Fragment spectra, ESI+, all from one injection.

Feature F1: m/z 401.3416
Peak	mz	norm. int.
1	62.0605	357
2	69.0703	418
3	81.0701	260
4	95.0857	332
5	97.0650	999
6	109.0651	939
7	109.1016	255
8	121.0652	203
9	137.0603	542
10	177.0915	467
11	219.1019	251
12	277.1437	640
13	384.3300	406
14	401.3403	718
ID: Ion C27H45O2+, likely [M+H]+ of C27H44O2; structure open. (p = 0.99). Eluted at 5.7 min.
Fragment ions: 401.3403: precursor; 177.0915: C11H13O2+; 137.0603: C8H9O2+; 121.0652: C8H9O+; 109.1016: C8H13+; 109.0651: C7H9O+; 97.0650: C6H9O+; 95.0857: C7H11+; 81.0701: C6H9+; 69.0703: C5H9+

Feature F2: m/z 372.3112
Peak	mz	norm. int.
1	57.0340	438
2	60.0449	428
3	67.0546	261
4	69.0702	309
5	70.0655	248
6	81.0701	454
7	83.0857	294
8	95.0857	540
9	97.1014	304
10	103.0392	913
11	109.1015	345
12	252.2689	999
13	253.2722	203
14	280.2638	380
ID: Best ion formula, uncertain: C21H42NO4+. (p = 0.59). Eluted at 5.8 min.
Fragment ions: 280.2638: C18H34NO+; 252.2689: C17H34N+; 109.1015: C8H13+; 103.0392: C4H7O3+; 97.1014: C7H13+; 95.0857: C7H11+; 83.0857: C6H11+; 81.0701: C6H9+; 70.0655: C4H8N+; 69.0702: C5H9+; 67.0546: C5H7+; 60.0449: C2H6NO+; 57.0340: C3H5O+

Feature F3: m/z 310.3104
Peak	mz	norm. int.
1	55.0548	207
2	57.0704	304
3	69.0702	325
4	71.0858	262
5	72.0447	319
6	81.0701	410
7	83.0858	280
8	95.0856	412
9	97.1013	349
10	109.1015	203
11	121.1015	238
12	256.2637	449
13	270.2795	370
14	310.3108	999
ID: Composition C20H40NO+; not identified further. (p = 0.92). Eluted at 5.9 min.
Fragment ions: 310.3108: precursor; 270.2795: C17H36NO+; 256.2637: C16H34NO+; 109.1015: C8H13+; 97.1013: C7H13+; 95.0856: C7H11+; 83.0858: C6H11+; 81.0701: C6H9+; 72.0447: C3H6NO+; 71.0858: C5H11+; 69.0702: C5H9+; 57.0704: C4H9+; 55.0548: C4H7+

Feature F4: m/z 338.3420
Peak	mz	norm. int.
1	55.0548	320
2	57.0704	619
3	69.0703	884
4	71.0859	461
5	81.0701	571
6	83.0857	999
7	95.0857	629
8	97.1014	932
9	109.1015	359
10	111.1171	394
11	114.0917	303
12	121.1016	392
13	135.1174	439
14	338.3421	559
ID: Composition C22H44NO+; not identified further. (p = 1.00). Eluted at 6.1 min.
Fragment ions: 338.3421: precursor; 135.1174: C10H15+; 114.0917: C6H12NO+; 111.1171: C8H15+; 109.1015: C8H13+; 97.1014: C7H13+; 95.0857: C7H11+; 83.0857: C6H11+; 81.0701: C6H9+; 71.0859: C5H11+; 69.0703: C5H9+; 57.0704: C4H9+; 55.0548: C4H7+

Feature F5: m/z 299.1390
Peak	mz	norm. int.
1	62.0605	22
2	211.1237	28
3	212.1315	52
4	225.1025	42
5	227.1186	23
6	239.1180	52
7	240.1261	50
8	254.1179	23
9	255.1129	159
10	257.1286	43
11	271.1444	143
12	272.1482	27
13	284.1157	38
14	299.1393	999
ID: Best ion formula, uncertain: C17H19N2O3+. (p = 0.90). Eluted at 5.9 min.
Fragment ions: 299.1393: precursor; 284.1157: C16H16N2O3+•; 271.1444: C16H19N2O2+; 257.1286: C15H17N2O2+; 255.1129: C15H15N2O2+; 254.1179: C16H16NO2+; 240.1261: C15H16N2O+•; 239.1180: C15H15N2O+; 227.1186: C14H15N2O+; 225.1025: C14H13N2O+; 212.1315: C14H16N2+•; 211.1237: C14H15N2+; 62.0605: C2H8NO+

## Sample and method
Organism or sample type: Mus musculus
MS platform: Q-Exactive
Study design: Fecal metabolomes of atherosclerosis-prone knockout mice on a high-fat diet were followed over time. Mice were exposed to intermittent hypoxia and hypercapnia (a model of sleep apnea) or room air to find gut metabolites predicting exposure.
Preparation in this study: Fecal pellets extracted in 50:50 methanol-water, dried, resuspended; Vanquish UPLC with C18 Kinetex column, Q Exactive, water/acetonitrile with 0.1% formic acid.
This injection: material: feces
Study: assorted dataset
Keywords: hypoxia atherosclerosis sleep apnea
